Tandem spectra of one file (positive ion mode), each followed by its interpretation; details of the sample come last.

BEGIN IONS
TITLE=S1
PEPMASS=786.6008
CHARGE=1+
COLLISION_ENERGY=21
142.094 85
155.992 93
158.810 86
158.827 84
184.073 999 C5H15NO4P+
426.474 74
624.795 89
786.600 839 precursor
END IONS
Level 3: PC 36:2 | C44H84NO8P | [M+H]+. RT 1586 s.

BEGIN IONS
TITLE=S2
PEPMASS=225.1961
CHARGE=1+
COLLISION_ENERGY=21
51.975 5
100.112 57 C6H14N+
102.128 29 C6H16N+
143.118 6 C7H15N2O+ (C6H10 lost)
150.165 5
163.213 5
225.196 999 precursor
END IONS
Best structure, with high confidence: Dicyclohexylurea, O=C(NC1CCCCC1)NC1CCCCC1 (C13H24N2O, [M+H]+). Class: Organic carbonic acids and derivatives. RT 1595 s.
Structure candidates for C13H24N2O [M+H]+, most likely first: Dicyclohexylurea, O=C(NC1CCCCC1)NC1CCCCC1 90% | other 10%

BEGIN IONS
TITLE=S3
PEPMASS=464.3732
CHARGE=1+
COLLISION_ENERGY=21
57.070 34
74.096 999 C4H12N+
171.138 38
464.375 99 precursor
END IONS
Ion formula probably C28H50NO4+. RT 1604 s.

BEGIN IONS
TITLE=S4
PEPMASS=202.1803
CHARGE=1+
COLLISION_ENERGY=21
47.050 77
112.112 207 C7H14N+ (C4H10O2 lost)
114.853 75
170.154 509 C10H20NO+ (CH4O lost)
173.000 79
184.170 999 C11H22NO+ (H2O lost)
193.956 79
200.062 139
202.180 771 precursor
END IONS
Ion C11H24NO2+, likely [M+H]+ of C11H23NO2; structure open. RT 1596 s.
Structure candidates for C11H23NO2 [M+H]+, most likely first: 11-aminoundecanoicacid, NCCCCCCCCCCC(=O)O 11% | other 89%

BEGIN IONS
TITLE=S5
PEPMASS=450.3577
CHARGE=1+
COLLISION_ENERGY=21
60.081 999 C3H10N+
149.023 36
391.284 62 C24H39O4+ (C3H9N lost)
450.358 113 precursor
END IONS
The ion is C27H48NO4+. RT 1604 s.

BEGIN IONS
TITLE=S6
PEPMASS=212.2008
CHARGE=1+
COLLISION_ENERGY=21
51.957 18
56.896 23
80.037 19
86.096 35 C5H12N+
96.956 17
140.143 264 C9H18N+ (C4H8O lost)
152.143 39 C10H18N+ (C3H8O lost)
154.159 45 C10H20N+ (C3H6O lost)
170.155 19
212.201 999 precursor
END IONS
The ion is C13H26NO+. RT 1588 s.

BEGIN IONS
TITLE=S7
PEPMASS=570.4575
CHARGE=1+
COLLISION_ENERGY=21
88.112 44
89.060 388 C4H9O2+
92.060 47
98.116 44
133.086 331 C6H13O3+
148.013 52
177.112 149 C8H17O4+
269.028 52
294.221 45 C21H28N+
371.227 304 C16H35O9+
553.431 134 C29H61O9+ (NH3 lost)
570.457 999 precursor
END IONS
Ion C29H64NO9+, likely [M+NH4]+ of C29H60O9; structure open. RT 1602 s.
Structure candidates for C29H60O9 [M+NH4]+, most likely first: CCCCCCCCCCCC(C)OCCOCCOCCOCCOCCOCCOCCOCCO 23% | CCCCCCCCCCCCCOCCOCCOCCOCCOCCOCCOCCOCCO 6% | CCCCCCC(CCCCCC)OCCOCCOCCOCCOCCOCCOCCOCCO (in silico) 3% | other 68%

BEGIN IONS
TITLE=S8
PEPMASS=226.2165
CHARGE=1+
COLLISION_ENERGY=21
100.112 76 C6H14N+
126.128 65 C8H16N+
154.159 242 C10H20N+ (C4H8O lost)
226.216 999 precursor
END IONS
The ion is C14H28NO+. RT 1590 s.

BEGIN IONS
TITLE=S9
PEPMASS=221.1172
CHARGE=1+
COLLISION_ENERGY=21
90.976 45
97.915 23
103.100 25
161.096 36 C11H13O+ (C2H4O2 lost)
165.055 68 C9H9O3+ (C4H8 lost)
193.122 46 C12H17O2+ (CO lost)
203.107 32 C13H15O2+ (H2O lost)
221.117 999 precursor
END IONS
The ion is C13H17O3+. RT 1589 s.
Structure candidates for C13H16O3 [M+H]+, most likely first: 3-hydroxy-2-methyl-5-[(Z)-pent-1-enyl]benzoic acid, CCCC=Cc1cc(O)c(C)c(C(=O)O)c1 10% | 5,6-dimethoxy-3,3-dimethyl-2H-inden-1-one, COc1cc2c(cc1OC)C(C)(C)CC2=O 5% | 2,3,7,7-tetramethyl-6,8-dihydrochromene-4,5-dione, Cc1oc2c(c(=O)c1C)C(=O)CC(C)(C)C2 4% | 7-methoxy-2,2-dimethyl-3,4-dihydrochromene-6-carbaldehyde, COc1cc2c(cc1C=O)CCC(C)(C)O2 4% | other 77%

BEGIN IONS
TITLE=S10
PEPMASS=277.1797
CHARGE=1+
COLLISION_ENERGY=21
57.070 31 C4H9+
102.926 19
125.943 18
127.039 18 C6H7O3+
132.893 19
165.055 21 C9H9O3+
221.117 105 C13H17O3+ (C4H8 lost)
235.169 109 C15H23O2+ (C2H2O lost)
277.180 999 precursor
END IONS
The ion is C17H25O3+. RT 1592 s.

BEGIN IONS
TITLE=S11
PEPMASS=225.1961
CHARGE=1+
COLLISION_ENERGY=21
100.112 61 C6H14N+
102.128 34 C6H16N+
143.118 9 C7H15N2O+ (C6H10 lost)
208.181 5
225.196 999 precursor
END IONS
Best structure, with high confidence: Dicyclohexylurea, O=C(NC1CCCCC1)NC1CCCCC1 (C13H24N2O, [M+H]+). Class: Organic carbonic acids and derivatives. RT 1604 s.
Structure candidates for C13H24N2O [M+H]+, most likely first: Dicyclohexylurea, O=C(NC1CCCCC1)NC1CCCCC1 92% | other 8%

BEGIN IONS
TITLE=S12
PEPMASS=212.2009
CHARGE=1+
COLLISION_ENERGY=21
50.052 13
58.065 18 C3H8N+
72.081 40 C4H10N+
82.958 13
86.096 29 C5H12N+
100.112 21 C6H14N+
112.112 26 C7H14N+
134.976 14
135.827 14
140.143 196 C9H18N+ (C4H8O lost)
152.143 48 C10H18N+ (C3H8O lost)
154.159 48 C10H20N+ (C3H6O lost)
170.154 39 C10H20NO+ (C3H6 lost)
212.201 999 precursor
END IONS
The ion is C13H26NO+. RT 1608 s.

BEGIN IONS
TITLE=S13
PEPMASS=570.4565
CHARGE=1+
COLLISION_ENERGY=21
80.948 131
88.113 133
89.060 428 C4H9O2+
133.086 431 C6H13O3+
177.112 177 C8H17O4+
190.829 123
288.903 121
371.227 211 C16H35O9+
483.589 159
570.458 999 precursor
END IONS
The ion is C29H64NO9+. Class: Organooxygen compounds. RT 1593 s.

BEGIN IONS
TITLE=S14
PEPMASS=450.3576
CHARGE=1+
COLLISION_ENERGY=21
60.081 999 C3H10N+
149.024 37
167.034 24
391.284 49 C24H39O4+ (C3H9N lost)
450.356 108 precursor
END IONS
The ion is C27H48NO4+. RT 1596 s.

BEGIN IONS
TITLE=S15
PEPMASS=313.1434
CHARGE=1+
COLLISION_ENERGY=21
50.000 139
58.945 165
82.069 165
91.054 312 C7H7+
203.085 999 C16H11+
299.062 210
END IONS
The ion is C19H21O4+. RT 1593 s.

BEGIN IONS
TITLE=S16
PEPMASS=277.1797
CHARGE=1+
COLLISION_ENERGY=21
60.926 22
80.077 25
221.117 112 C13H17O3+ (C4H8 lost)
235.169 95 C15H23O2+ (C2H2O lost)
277.180 999 precursor
END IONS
The ion is C17H25O3+. RT 1601 s.

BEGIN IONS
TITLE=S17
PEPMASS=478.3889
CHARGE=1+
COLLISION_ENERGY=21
71.086 53 C5H11+
77.072 24
88.112 999 C5H14N+
105.070 28
141.036 29
184.924 24
206.152 24
209.118 23
392.141 27
444.824 28
457.246 24
467.343 22
478.389 109 precursor
END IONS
The ion is C29H52NO4+. RT 1598 s.

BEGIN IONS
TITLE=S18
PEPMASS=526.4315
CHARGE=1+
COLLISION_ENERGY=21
83.996 59
89.060 310
133.086 352
133.092 56
149.004 56
177.112 120
227.822 65
232.877 71
319.089 59
327.202 272 C14H31O8+
509.404 86 C27H57O8+ (NH3 lost)
526.431 999 precursor
END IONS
Ion C27H60NO8+, likely [M+NH4]+ of C27H56O8; structure open. Class: Organooxygen compounds. RT 1599 s.
Structure candidates for C27H56O8 [M+NH4]+, most likely first: CCCCCCCCCCCCCOCCOCCOCCOCCOCCOCCOCCO 19% | CCCCCCCCCCCC(C)OCCOCCOCCOCCOCCOCCOCCO (in silico) 10% | other 71%

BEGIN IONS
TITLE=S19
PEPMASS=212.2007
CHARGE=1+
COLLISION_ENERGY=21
72.081 26 C4H10N+
76.924 15
83.086 20 C6H11+
86.096 18 C5H12N+
100.112 34 C6H14N+
112.112 29 C7H14N+
140.143 207 C9H18N+ (C4H8O lost)
152.143 40 C10H18N+ (C3H8O lost)
154.159 43 C10H20N+ (C3H6O lost)
170.154 30 C10H20NO+ (C3H6 lost)
207.226 15
212.201 999 precursor
END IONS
The ion is C13H26NO+. RT 1599 s.

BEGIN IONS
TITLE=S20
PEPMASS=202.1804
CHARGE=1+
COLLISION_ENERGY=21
53.899 100
75.059 103
97.089 113
107.050 91
108.896 107
112.112 170 C7H14N+ (C4H10O2 lost)
143.823 118
170.154 711 C10H20NO+ (CH4O lost)
184.170 999 C11H22NO+ (H2O lost)
200.063 276
202.180 747 precursor
END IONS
Ion C11H24NO2+, likely [M+H]+ of C11H23NO2; structure open. RT 1587 s.
Structure candidates for C11H23NO2 [M+H]+, most likely first: 11-aminoundecanoicacid, NCCCCCCCCCCC(=O)O 11% | other 89%

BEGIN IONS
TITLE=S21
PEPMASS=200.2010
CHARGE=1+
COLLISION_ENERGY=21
63.032 14
76.026 14
80.953 16
90.098 14
96.093 14
140.143 305 C9H18N+ (C3H8O lost)
168.175 16 C11H22N+ (CH4O lost)
200.201 999 precursor
END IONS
Ion C12H26NO+, likely [M+H]+ of C12H25NO; structure open. RT 1580 s.

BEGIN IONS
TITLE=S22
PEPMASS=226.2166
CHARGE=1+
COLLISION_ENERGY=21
86.096 56 C5H12N+
100.112 31 C6H14N+
105.015 29
126.128 77 C8H16N+
140.144 34 C9H18N+ (C5H10O lost)
154.159 213 C10H20N+ (C4H8O lost)
226.217 999 precursor
END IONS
The ion is C14H28NO+. RT 1600 s.

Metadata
Sample origin: Homo sapiens; human cytomegalovirus
Instrument: Thermo Orbitrap Exploris 240
Preparation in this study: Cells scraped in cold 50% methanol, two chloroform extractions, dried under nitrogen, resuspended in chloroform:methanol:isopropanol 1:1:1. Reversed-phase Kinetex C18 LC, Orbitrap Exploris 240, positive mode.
Treatment: HCMV infection with vehicle (water)
Time: 72 hours post infection
Method: positive mode, reversed phase C18
Material: cultured primary fibroblast cells
Strain: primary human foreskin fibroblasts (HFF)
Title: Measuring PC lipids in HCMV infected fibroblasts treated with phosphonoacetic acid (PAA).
